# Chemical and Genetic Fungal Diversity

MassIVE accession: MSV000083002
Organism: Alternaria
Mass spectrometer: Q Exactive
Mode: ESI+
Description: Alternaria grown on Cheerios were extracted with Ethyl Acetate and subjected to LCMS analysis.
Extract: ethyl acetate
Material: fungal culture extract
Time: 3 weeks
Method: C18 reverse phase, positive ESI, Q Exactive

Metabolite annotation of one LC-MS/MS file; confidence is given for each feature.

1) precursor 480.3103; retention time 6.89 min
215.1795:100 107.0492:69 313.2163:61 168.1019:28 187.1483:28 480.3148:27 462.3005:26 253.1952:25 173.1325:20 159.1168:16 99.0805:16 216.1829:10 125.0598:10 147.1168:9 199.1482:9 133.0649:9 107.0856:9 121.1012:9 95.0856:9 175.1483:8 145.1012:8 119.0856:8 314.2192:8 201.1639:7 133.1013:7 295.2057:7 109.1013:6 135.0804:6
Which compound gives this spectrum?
The ion is C30H42NO4+.
Peak formulas, by exact mass: m/z 95.0856 C7H11+ | m/z 99.0805 C6H11O+ | m/z 107.0492 C7H7O+ | m/z 107.0856 C8H11+ | m/z 109.1013 C8H13+ | m/z 119.0856 C9H11+ | m/z 125.0598 C7H9O2+ | m/z 133.0649 C9H9O+ | m/z 133.1013 C10H13+ | m/z 135.0804 C9H11O+ | m/z 145.1012 C11H13+ | m/z 147.1168 C11H15+ | m/z 159.1168 C12H15+ | m/z 168.1019 C9H14NO2+ | m/z 173.1325 C13H17+ | m/z 175.1483 C13H19+ | m/z 187.1483 C14H19+ | m/z 199.1482 C15H19+ | m/z 201.1639 C15H21+ | m/z 215.1795 C16H23+ | m/z 253.1952 C19H25+ | m/z 295.2057 C21H27O+ (loss of C9H15NO3) | m/z 313.2163 C21H29O2+ (loss of C9H13NO2) | m/z 462.3005 C30H40NO3+ (loss of H2O) | m/z 480.3148 C30H42NO4+ (precursor)

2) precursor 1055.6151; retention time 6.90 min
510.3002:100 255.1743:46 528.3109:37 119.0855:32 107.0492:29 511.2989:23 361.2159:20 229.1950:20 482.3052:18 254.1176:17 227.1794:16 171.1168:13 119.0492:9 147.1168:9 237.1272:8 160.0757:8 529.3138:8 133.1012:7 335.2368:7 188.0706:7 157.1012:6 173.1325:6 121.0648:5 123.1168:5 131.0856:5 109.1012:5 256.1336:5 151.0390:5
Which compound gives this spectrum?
The ion is C68H83N2O8+. Another ion of the same compound would help confirm this.
Peak formulas, by exact mass: m/z 107.0492 C7H7O+ | m/z 109.1012 C8H13+ | m/z 119.0492 C8H7O+ | m/z 119.0855 C9H11+ | m/z 121.0648 C8H9O+ | m/z 123.1168 C9H15+ | m/z 131.0856 C10H11+ | m/z 133.1012 C10H13+ | m/z 147.1168 C11H15+ | m/z 151.0390 C8H7O3+ | m/z 157.1012 C12H13+ | m/z 160.0757 C10H10NO+ | m/z 171.1168 C13H15+ | m/z 173.1325 C13H17+ | m/z 188.0706 C11H10NO2+ | m/z 227.1794 C17H23+ | m/z 229.1950 C17H25+ | m/z 237.1272 C17H17O+ | m/z 254.1176 C16H16NO2+ | m/z 255.1743 C18H23O+ | m/z 256.1336 C16H18NO2+ | m/z 335.2368 C24H31O+ | m/z 361.2159 C25H29O2+ | m/z 482.3052 C33H40NO2+ | m/z 510.3002 C34H40NO3+ | m/z 511.2989 C38H39O+

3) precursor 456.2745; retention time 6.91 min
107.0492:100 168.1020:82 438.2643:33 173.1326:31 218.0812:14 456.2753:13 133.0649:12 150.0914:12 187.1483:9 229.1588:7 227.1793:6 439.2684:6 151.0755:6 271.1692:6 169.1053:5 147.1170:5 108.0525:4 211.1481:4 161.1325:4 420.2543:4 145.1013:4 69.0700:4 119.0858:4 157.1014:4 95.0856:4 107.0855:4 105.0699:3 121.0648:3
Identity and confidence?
The ion is C27H38NO5+.
Peak formulas, by exact mass: m/z 107.0492 C7H7O+ | m/z 133.0649 C9H9O+ | m/z 147.1170 C11H15+ | m/z 150.0914 C9H12NO+ | m/z 151.0755 C9H11O2+ | m/z 168.1020 C9H14NO2+ | m/z 173.1326 C13H17+ | m/z 187.1483 C14H19+ | m/z 211.1481 C16H19+ | m/z 218.0812 C12H12NO3+ | m/z 227.1793 C17H23+ | m/z 229.1588 C16H21O+ | m/z 271.1692 C18H23O2+ (loss of C9H15NO3) | m/z 438.2643 C27H36NO4+ (loss of H2O) | m/z 456.2753 C27H38NO5+ (precursor)

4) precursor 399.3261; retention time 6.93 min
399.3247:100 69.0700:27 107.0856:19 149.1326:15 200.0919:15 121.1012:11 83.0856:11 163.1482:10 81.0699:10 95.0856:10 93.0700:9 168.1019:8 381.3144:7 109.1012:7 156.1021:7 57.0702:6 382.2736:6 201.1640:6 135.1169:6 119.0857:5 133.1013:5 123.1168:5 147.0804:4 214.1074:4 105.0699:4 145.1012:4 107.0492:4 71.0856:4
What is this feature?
The ion is C27H43O2+.
Peak formulas, by exact mass: m/z 57.0702 C4H9+ | m/z 69.0700 C5H9+ | m/z 71.0856 C5H11+ | m/z 81.0699 C6H9+ | m/z 83.0856 C6H11+ | m/z 93.0700 C7H9+ | m/z 95.0856 C7H11+ | m/z 105.0699 C8H9+ | m/z 107.0492 C7H7O+ | m/z 107.0856 C8H11+ | m/z 109.1012 C8H13+ | m/z 119.0857 C9H11+ | m/z 123.1168 C9H15+ | m/z 133.1013 C10H13+ | m/z 135.1169 C10H15+ | m/z 145.1012 C11H13+ | m/z 147.0804 C10H11O+ | m/z 149.1326 C11H17+ | m/z 163.1482 C12H19+ | m/z 201.1640 C15H21+ (loss of C12H22O2) | m/z 381.3144 C27H41O+ (loss of H2O) | m/z 399.3247 C27H43O2+ (precursor)

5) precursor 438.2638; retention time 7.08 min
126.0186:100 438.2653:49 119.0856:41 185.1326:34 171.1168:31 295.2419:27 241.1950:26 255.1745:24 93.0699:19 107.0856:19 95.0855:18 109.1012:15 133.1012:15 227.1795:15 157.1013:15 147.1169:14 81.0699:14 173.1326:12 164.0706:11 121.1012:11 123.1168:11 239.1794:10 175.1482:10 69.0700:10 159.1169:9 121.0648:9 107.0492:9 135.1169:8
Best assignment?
Tentative composition C27H36NO4+.
Peak formulas, by exact mass: m/z 69.0700 C5H9+ | m/z 81.0699 C6H9+ | m/z 93.0699 C7H9+ | m/z 95.0855 C7H11+ | m/z 107.0492 C7H7O+ | m/z 107.0856 C8H11+ | m/z 109.1012 C8H13+ | m/z 119.0856 C9H11+ | m/z 121.0648 C8H9O+ | m/z 123.1168 C9H15+ | m/z 126.0186 C5H4NO3+ | m/z 133.1012 C10H13+ | m/z 135.1169 C10H15+ | m/z 147.1169 C11H15+ | m/z 157.1013 C12H13+ | m/z 159.1169 C12H15+ | m/z 164.0706 C9H10NO2+ | m/z 171.1168 C13H15+ | m/z 173.1326 C13H17+ | m/z 175.1482 C13H19+ | m/z 185.1326 C14H17+ | m/z 227.1795 C17H23+ | m/z 239.1794 C18H23+ (loss of C9H13NO4) | m/z 241.1950 C18H25+ (loss of C9H11NO4) | m/z 255.1745 C18H23O+ (loss of C9H13NO3) | m/z 295.2419 C22H31+ (loss of C5H5NO4) | m/z 438.2653 C27H36NO4+ (precursor)

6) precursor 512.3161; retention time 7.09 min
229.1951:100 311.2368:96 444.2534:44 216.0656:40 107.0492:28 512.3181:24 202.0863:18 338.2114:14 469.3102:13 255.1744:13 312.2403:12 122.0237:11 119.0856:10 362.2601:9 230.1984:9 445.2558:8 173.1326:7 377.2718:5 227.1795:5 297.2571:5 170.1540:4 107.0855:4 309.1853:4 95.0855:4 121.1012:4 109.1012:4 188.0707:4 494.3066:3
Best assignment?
The ion is C34H42NO3+.
Peak formulas, by exact mass: m/z 107.0492 C7H7O+ | m/z 107.0855 C8H11+ | m/z 119.0856 C9H11+ | m/z 122.0237 C6H4NO2+ | m/z 170.1540 C10H20NO+ | m/z 173.1326 C13H17+ | m/z 202.0863 C12H12NO2+ | m/z 216.0656 C12H10NO3+ | m/z 227.1795 C17H23+ | m/z 229.1951 C17H25+ | m/z 255.1744 C18H23O+ | m/z 297.2571 C22H33+ | m/z 311.2368 C22H31O+ | m/z 338.2114 C22H28NO2+ (loss of C12H14O) | m/z 444.2534 C29H34NO3+ (loss of C5H8) | m/z 469.3102 C33H41O2+ (loss of HNCO) | m/z 512.3181 C34H42NO3+ (precursor)

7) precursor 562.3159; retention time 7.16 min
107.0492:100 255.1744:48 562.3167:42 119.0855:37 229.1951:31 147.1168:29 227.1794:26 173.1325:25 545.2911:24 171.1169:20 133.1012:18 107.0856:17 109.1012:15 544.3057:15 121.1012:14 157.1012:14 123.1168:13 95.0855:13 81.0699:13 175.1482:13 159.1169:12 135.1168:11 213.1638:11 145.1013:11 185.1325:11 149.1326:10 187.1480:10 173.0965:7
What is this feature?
Tentative composition C34H44NO6+.
Peak formulas, by exact mass: m/z 81.0699 C6H9+ | m/z 95.0855 C7H11+ | m/z 107.0492 C7H7O+ | m/z 107.0856 C8H11+ | m/z 109.1012 C8H13+ | m/z 119.0855 C9H11+ | m/z 123.1168 C9H15+ | m/z 133.1012 C10H13+ | m/z 135.1168 C10H15+ | m/z 145.1013 C11H13+ | m/z 147.1168 C11H15+ | m/z 149.1326 C11H17+ | m/z 157.1012 C12H13+ | m/z 159.1169 C12H15+ | m/z 171.1169 C13H15+ | m/z 173.0965 C12H13O+ | m/z 173.1325 C13H17+ | m/z 175.1482 C13H19+ | m/z 185.1325 C14H17+ | m/z 187.1480 C14H19+ | m/z 213.1638 C16H21+ | m/z 227.1794 C17H23+ | m/z 229.1951 C17H25+ | m/z 255.1744 C18H23O+ | m/z 544.3057 C34H42NO5+ (loss of H2O) | m/z 545.2911 C34H41O6+ (loss of NH3) | m/z 562.3167 C34H44NO6+ (precursor)

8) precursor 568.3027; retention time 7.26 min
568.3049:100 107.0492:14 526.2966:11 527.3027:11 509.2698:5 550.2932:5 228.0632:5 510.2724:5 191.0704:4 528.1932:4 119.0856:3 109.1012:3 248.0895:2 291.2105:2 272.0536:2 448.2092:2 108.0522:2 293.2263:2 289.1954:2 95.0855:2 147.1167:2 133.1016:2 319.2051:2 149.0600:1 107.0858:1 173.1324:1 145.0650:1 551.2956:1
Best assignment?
Level 4: C29H38FN7O4 | [M+H]+.
Peak formulas, by exact mass: m/z 95.0855 C7H11+ | m/z 107.0492 C7H7O+ | m/z 109.1012 C8H13+ | m/z 119.0856 C9H11+ | m/z 145.0650 C10H9O+ | m/z 147.1167 C11H15+ | m/z 173.1324 C13H17+ | m/z 191.0704 C11H11O3+ | m/z 289.1954 C22H25+ | m/z 291.2105 C22H27+ | m/z 293.2263 C22H29+ | m/z 527.3027 C27H38FN7O3+• | m/z 550.2932 C29H37FN7O3+ (loss of H2O) | m/z 568.3049 C29H39FN7O4+ (precursor)

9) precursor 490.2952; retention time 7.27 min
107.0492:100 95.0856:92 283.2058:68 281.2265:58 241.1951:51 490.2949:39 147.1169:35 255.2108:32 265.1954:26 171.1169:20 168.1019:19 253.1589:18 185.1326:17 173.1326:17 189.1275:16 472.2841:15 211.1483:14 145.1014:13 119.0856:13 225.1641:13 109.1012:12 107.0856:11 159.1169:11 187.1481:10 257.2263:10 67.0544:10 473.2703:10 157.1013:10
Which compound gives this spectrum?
Likely formula C31H39NO4 ([M+H]+, ion C31H40NO4+).
Possible structures for C31H39NO4 [M+H]+ (probability): Pyrrocidine B, C=CC1C=C(C)C2C3C(Oc4ccc(cc4)CC4(O)CC(C(=O)N4)C(=O)C13)C1C(C)CC(C)CC21C: 0.47 | other: 0.53
Peak formulas, by exact mass: m/z 67.0544 C5H7+ | m/z 95.0856 C7H11+ | m/z 107.0492 C7H7O+ | m/z 107.0856 C8H11+ | m/z 109.1012 C8H13+ | m/z 119.0856 C9H11+ | m/z 145.1014 C11H13+ | m/z 147.1169 C11H15+ | m/z 157.1013 C12H13+ | m/z 159.1169 C12H15+ | m/z 168.1019 C9H14NO2+ | m/z 171.1169 C13H15+ | m/z 173.1326 C13H17+ | m/z 185.1326 C14H17+ | m/z 187.1481 C14H19+ | m/z 189.1275 C13H17O+ | m/z 211.1483 C16H19+ | m/z 225.1641 C17H21+ | m/z 241.1951 C18H25+ | m/z 253.1589 C18H21O+ | m/z 255.2108 C19H27+ | m/z 257.2263 C19H29+ | m/z 265.1954 C20H25+ | m/z 281.2265 C21H29+ | m/z 283.2058 C20H27O+ | m/z 472.2841 C31H38NO3+ (loss of H2O) | m/z 473.2703 C31H37O4+ (loss of NH3) | m/z 490.2949 C31H40NO4+ (precursor)

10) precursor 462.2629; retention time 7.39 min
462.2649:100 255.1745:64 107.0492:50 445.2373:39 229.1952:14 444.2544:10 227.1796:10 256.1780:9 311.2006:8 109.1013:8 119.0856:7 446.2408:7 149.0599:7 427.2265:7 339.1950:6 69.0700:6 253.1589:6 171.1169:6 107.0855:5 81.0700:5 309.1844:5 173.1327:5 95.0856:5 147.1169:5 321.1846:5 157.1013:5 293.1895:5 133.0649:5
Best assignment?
Likely formula C29H35NO4 ([M+H]+, ion C29H36NO4+).
Possible structures for C29H35NO4 [M+H]+ (probability): Xenoacremone H, C=CC1C=CC2C3CC(C)CC(C)C3C3Oc4ccc(cc4)CC4(O)CC(C(=O)N4)C(=O)C1C23: 0.27 | C=CC1C=CC2C3C(Oc4ccc(cc4)CC4(O)CC(C(=O)N4)C(=O)C13)C1CCC(C)CC21C: 0.07 | Hirsutellone E, CC=CC1C=CC2C3CC(C)CCC3C3Oc4ccc(cc4)CC4(O)CC(C(=O)N4)C(=O)C1C23: 0.06 | other: 0.60
Peak formulas, by exact mass: m/z 69.0700 C5H9+ | m/z 81.0700 C6H9+ | m/z 95.0856 C7H11+ | m/z 107.0492 C7H7O+ | m/z 107.0855 C8H11+ | m/z 109.1013 C8H13+ | m/z 119.0856 C9H11+ | m/z 133.0649 C9H9O+ | m/z 147.1169 C11H15+ | m/z 149.0599 C9H9O2+ | m/z 157.1013 C12H13+ | m/z 171.1169 C13H15+ | m/z 173.1327 C13H17+ | m/z 227.1796 C17H23+ | m/z 229.1952 C17H25+ | m/z 253.1589 C18H21O+ | m/z 255.1745 C18H23O+ | m/z 293.1895 C21H25O+ (loss of C8H11NO3) | m/z 309.1844 C21H25O2+ (loss of C8H11NO2) | m/z 311.2006 C21H27O2+ (loss of C8H9NO2) | m/z 321.1846 C22H25O2+ (loss of C7H11NO2) | m/z 339.1950 C22H27O3+ (loss of C7H9NO) | m/z 427.2265 C29H31O3+ (loss of H2O + NH3) | m/z 444.2544 C29H34NO3+ (loss of H2O) | m/z 445.2373 C29H33O4+ (loss of NH3) | m/z 462.2649 C29H36NO4+ (precursor)

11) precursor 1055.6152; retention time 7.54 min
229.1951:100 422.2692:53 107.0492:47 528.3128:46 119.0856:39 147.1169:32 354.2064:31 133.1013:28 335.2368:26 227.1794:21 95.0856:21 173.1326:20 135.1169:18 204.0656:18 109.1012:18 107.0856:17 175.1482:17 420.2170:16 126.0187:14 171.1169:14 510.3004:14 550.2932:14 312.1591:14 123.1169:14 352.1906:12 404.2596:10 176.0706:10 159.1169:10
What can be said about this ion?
The ion is C68H83N2O8+. Another ion of the same compound would help confirm this.
Peak formulas, by exact mass: m/z 95.0856 C7H11+ | m/z 107.0492 C7H7O+ | m/z 107.0856 C8H11+ | m/z 109.1012 C8H13+ | m/z 119.0856 C9H11+ | m/z 123.1169 C9H15+ | m/z 126.0187 C5H4NO3+ | m/z 133.1013 C10H13+ | m/z 135.1169 C10H15+ | m/z 147.1169 C11H15+ | m/z 159.1169 C12H15+ | m/z 171.1169 C13H15+ | m/z 173.1326 C13H17+ | m/z 175.1482 C13H19+ | m/z 176.0706 C10H10NO2+ | m/z 204.0656 C11H10NO3+ | m/z 227.1794 C17H23+ | m/z 229.1951 C17H25+ | m/z 312.1591 C19H22NO3+ | m/z 335.2368 C24H31O+ | m/z 352.1906 C22H26NO3+ | m/z 354.2064 C22H28NO3+ | m/z 404.2596 C27H34NO2+ | m/z 420.2170 C26H30NO4+ | m/z 422.2692 C27H36NO3+ | m/z 510.3004 C34H40NO3+

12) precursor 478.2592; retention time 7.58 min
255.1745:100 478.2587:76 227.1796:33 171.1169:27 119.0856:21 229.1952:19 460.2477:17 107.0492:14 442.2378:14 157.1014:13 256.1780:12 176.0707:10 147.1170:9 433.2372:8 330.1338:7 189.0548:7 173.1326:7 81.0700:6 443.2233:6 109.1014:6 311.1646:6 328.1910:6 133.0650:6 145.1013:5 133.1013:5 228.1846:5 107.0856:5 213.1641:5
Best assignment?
The ion is C29H36NO5+.
Peak formulas, by exact mass: m/z 81.0700 C6H9+ | m/z 107.0492 C7H7O+ | m/z 107.0856 C8H11+ | m/z 109.1014 C8H13+ | m/z 119.0856 C9H11+ | m/z 133.0650 C9H9O+ | m/z 133.1013 C10H13+ | m/z 145.1013 C11H13+ | m/z 147.1170 C11H15+ | m/z 157.1014 C12H13+ | m/z 171.1169 C13H15+ | m/z 173.1326 C13H17+ | m/z 176.0707 C10H10NO2+ | m/z 189.0548 C11H9O3+ | m/z 213.1641 C16H21+ | m/z 227.1796 C17H23+ | m/z 229.1952 C17H25+ | m/z 255.1745 C18H23O+ | m/z 311.1646 C20H23O3+ (loss of C9H13NO2) | m/z 328.1910 C20H26NO3+ (loss of C9H10O2) | m/z 330.1338 C18H20NO5+ (loss of C11H16) | m/z 433.2372 C28H33O4+ (loss of CH3NO) | m/z 442.2378 C29H32NO3+ (loss of 2 H2O) | m/z 443.2233 C29H31O4+ (loss of H2O + NH3) | m/z 460.2477 C29H34NO4+ (loss of H2O) | m/z 478.2587 C29H36NO5+ (precursor)

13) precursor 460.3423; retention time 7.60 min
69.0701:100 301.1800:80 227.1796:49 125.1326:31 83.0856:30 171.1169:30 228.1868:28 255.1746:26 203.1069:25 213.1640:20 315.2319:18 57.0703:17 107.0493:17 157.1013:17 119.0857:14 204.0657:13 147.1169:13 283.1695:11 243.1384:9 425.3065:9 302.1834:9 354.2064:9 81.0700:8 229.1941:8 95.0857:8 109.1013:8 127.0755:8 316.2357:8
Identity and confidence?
The ion is C28H46NO4+.
Peak formulas, by exact mass: m/z 57.0703 C4H9+ | m/z 69.0701 C5H9+ | m/z 81.0700 C6H9+ | m/z 83.0856 C6H11+ | m/z 95.0857 C7H11+ | m/z 107.0493 C7H7O+ | m/z 109.1013 C8H13+ | m/z 119.0857 C9H11+ | m/z 125.1326 C9H17+ | m/z 127.0755 C7H11O2+ | m/z 147.1169 C11H15+ | m/z 157.1013 C12H13+ | m/z 171.1169 C13H15+ | m/z 203.1069 C13H15O2+ | m/z 204.0657 C11H10NO3+ | m/z 213.1640 C16H21+ | m/z 227.1796 C17H23+ | m/z 228.1868 C17H24+• | m/z 243.1384 C16H19O2+ | m/z 255.1746 C18H23O+ | m/z 301.1800 C19H25O3+ (loss of C9H21NO) | m/z 315.2319 C21H31O2+ (loss of C7H15NO2) | m/z 425.3065 C28H41O3+ (loss of H2O + NH3)

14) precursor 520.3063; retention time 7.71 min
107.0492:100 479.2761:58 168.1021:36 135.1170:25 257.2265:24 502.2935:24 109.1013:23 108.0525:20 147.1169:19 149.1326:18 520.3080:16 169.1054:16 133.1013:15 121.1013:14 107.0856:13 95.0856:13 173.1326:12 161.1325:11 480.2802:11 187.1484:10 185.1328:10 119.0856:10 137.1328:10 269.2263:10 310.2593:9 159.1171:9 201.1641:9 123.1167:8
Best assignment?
The ion is C32H42NO5+.
Peak formulas, by exact mass: m/z 95.0856 C7H11+ | m/z 107.0492 C7H7O+ | m/z 107.0856 C8H11+ | m/z 109.1013 C8H13+ | m/z 119.0856 C9H11+ | m/z 123.1167 C9H15+ | m/z 133.1013 C10H13+ | m/z 135.1170 C10H15+ | m/z 137.1328 C10H17+ | m/z 147.1169 C11H15+ | m/z 149.1326 C11H17+ | m/z 159.1171 C12H15+ | m/z 161.1325 C12H17+ | m/z 168.1021 C9H14NO2+ | m/z 173.1326 C13H17+ | m/z 185.1328 C14H17+ | m/z 187.1484 C14H19+ | m/z 201.1641 C15H21+ | m/z 257.2265 C19H29+ | m/z 269.2263 C20H29+ | m/z 520.3080 C32H42NO5+ (precursor)

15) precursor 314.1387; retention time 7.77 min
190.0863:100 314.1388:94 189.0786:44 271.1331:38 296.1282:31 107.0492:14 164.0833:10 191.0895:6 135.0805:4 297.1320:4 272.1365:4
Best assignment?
The ion is C18H20NO4+.
Peak formulas, by exact mass: m/z 107.0492 C7H7O+ | m/z 135.0805 C9H11O+ (loss of C9H9NO3) | m/z 189.0786 C11H11NO2+• | m/z 190.0863 C11H12NO2+ (loss of C7H8O2) | m/z 271.1331 C17H19O3+ (loss of HNCO) | m/z 296.1282 C18H18NO3+ (loss of H2O) | m/z 314.1388 C18H20NO4+ (precursor)

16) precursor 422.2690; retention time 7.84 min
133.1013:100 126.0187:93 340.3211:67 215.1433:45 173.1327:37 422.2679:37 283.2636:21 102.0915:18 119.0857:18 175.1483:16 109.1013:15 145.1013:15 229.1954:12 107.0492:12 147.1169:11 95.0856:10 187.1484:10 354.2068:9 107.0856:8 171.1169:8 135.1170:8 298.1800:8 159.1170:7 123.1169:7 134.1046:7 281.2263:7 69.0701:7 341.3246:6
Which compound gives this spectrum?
The ion is C27H36NO3+.
Peak formulas, by exact mass: m/z 69.0701 C5H9+ | m/z 95.0856 C7H11+ | m/z 102.0915 C5H12NO+ | m/z 107.0492 C7H7O+ | m/z 107.0856 C8H11+ | m/z 109.1013 C8H13+ | m/z 119.0857 C9H11+ | m/z 123.1169 C9H15+ | m/z 126.0187 C5H4NO3+ | m/z 133.1013 C10H13+ | m/z 135.1170 C10H15+ | m/z 145.1013 C11H13+ | m/z 147.1169 C11H15+ | m/z 159.1170 C12H15+ | m/z 171.1169 C13H15+ | m/z 173.1327 C13H17+ | m/z 175.1483 C13H19+ | m/z 187.1484 C14H19+ | m/z 215.1433 C15H19O+ | m/z 229.1954 C17H25+ (loss of C10H11NO3) | m/z 281.2263 C21H29+ (loss of C6H7NO3) | m/z 298.1800 C19H24NO2+ (loss of C8H12O) | m/z 354.2068 C22H28NO3+ (loss of C5H8) | m/z 422.2679 C27H36NO3+ (precursor)

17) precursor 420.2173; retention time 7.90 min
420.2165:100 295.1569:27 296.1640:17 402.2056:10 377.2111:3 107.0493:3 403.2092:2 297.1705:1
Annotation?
Tentative composition C26H30NO4+.
Peak formulas, by exact mass: m/z 107.0493 C7H7O+ | m/z 295.1569 C19H21NO2+• | m/z 296.1640 C19H22NO2+ (loss of C7H8O2) | m/z 377.2111 C25H29O3+ (loss of HNCO) | m/z 402.2056 C26H28NO3+ (loss of H2O) | m/z 420.2165 C26H30NO4+ (precursor)

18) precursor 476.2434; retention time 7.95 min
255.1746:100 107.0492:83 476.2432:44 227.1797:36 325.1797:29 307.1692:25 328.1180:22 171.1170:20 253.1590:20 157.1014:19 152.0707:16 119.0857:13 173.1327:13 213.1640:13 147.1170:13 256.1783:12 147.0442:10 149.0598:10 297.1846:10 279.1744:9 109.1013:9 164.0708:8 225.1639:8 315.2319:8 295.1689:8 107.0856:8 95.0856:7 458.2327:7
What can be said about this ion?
The ion is C29H34NO5+.
Peak formulas, by exact mass: m/z 95.0856 C7H11+ | m/z 107.0492 C7H7O+ | m/z 107.0856 C8H11+ | m/z 109.1013 C8H13+ | m/z 119.0857 C9H11+ | m/z 147.0442 C9H7O2+ | m/z 147.1170 C11H15+ | m/z 149.0598 C9H9O2+ | m/z 152.0707 C8H10NO2+ | m/z 157.1014 C12H13+ | m/z 164.0708 C9H10NO2+ | m/z 171.1170 C13H15+ | m/z 173.1327 C13H17+ | m/z 213.1640 C16H21+ | m/z 225.1639 C17H21+ | m/z 227.1797 C17H23+ | m/z 253.1590 C18H21O+ | m/z 255.1746 C18H23O+ | m/z 279.1744 C20H23O+ (loss of C9H11NO4) | m/z 295.1689 C20H23O2+ (loss of C9H11NO3) | m/z 297.1846 C20H25O2+ (loss of C9H9NO3) | m/z 307.1692 C21H23O2+ (loss of C8H11NO3) | m/z 325.1797 C21H25O3+ (loss of C8H9NO2) | m/z 328.1180 C18H18NO5+ (loss of C11H16) | m/z 458.2327 C29H32NO4+ (loss of H2O) | m/z 476.2432 C29H34NO5+ (precursor)

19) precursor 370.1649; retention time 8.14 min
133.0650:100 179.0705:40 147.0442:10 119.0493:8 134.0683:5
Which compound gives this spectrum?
Tentative composition C21H24NO5+.
Peak formulas, by exact mass: m/z 119.0493 C8H7O+ | m/z 133.0650 C9H9O+ | m/z 147.0442 C9H7O2+ | m/z 179.0705 C10H11O3+ (loss of C11H13NO2)

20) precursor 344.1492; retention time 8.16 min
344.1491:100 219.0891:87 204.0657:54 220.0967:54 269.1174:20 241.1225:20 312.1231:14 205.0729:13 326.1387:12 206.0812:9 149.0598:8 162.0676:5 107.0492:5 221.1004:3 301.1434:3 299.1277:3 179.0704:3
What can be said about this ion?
The ion is C19H22NO5+.
Peak formulas, by exact mass: m/z 107.0492 C7H7O+ | m/z 149.0598 C9H9O2+ (loss of C10H13NO3) | m/z 204.0657 C11H10NO3+ (loss of C8H12O2) | m/z 205.0729 C11H11NO3+• | m/z 206.0812 C11H12NO3+ (loss of C8H10O2) | m/z 219.0891 C12H13NO3+• | m/z 220.0967 C12H14NO3+ (loss of C7H8O2) | m/z 241.1225 C16H17O2+ (loss of C3H5NO3) | m/z 269.1174 C17H17O3+ (loss of C2H5NO2) | m/z 312.1231 C18H18NO4+ (loss of CH4O) | m/z 326.1387 C19H20NO4+ (loss of H2O) | m/z 344.1491 C19H22NO5+ (precursor)

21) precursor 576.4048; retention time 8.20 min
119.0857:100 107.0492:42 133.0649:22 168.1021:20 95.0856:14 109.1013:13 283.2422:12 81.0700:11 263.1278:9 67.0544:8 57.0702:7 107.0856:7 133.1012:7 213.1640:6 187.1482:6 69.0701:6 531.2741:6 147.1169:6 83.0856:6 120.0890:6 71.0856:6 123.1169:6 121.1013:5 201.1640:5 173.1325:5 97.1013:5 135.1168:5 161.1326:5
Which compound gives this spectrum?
Formula only (level 4): ion C37H54NO4+; adduct uncertain.
Peak formulas, by exact mass: m/z 57.0702 C4H9+ | m/z 67.0544 C5H7+ | m/z 69.0701 C5H9+ | m/z 71.0856 C5H11+ | m/z 81.0700 C6H9+ | m/z 83.0856 C6H11+ | m/z 95.0856 C7H11+ | m/z 97.1013 C7H13+ | m/z 107.0492 C7H7O+ | m/z 107.0856 C8H11+ | m/z 109.1013 C8H13+ | m/z 119.0857 C9H11+ | m/z 123.1169 C9H15+ | m/z 133.0649 C9H9O+ | m/z 133.1012 C10H13+ | m/z 135.1168 C10H15+ | m/z 147.1169 C11H15+ | m/z 161.1326 C12H17+ | m/z 168.1021 C9H14NO2+ | m/z 173.1325 C13H17+ | m/z 187.1482 C14H19+ | m/z 201.1640 C15H21+ | m/z 213.1640 C16H21+ | m/z 263.1278 C15H19O4+ | m/z 283.2422 C21H31+

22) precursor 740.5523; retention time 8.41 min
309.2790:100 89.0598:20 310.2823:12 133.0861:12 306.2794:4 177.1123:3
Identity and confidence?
Likely formula C38H74O12 ([M+NH4]+, ion C38H78NO12+).
Possible structures for C38H74O12 [M+NH4]+ (probability): CCCCCCCCC=CCCCCCCCC(=O)OCCOCCOCCOCCOCCOCCOCCOCCOCCOCCO (in silico): 0.22 | other: 0.78
Peak formulas, by exact mass: m/z 89.0598 C4H9O2+ | m/z 133.0861 C6H13O3+ | m/z 309.2790 C20H37O2+
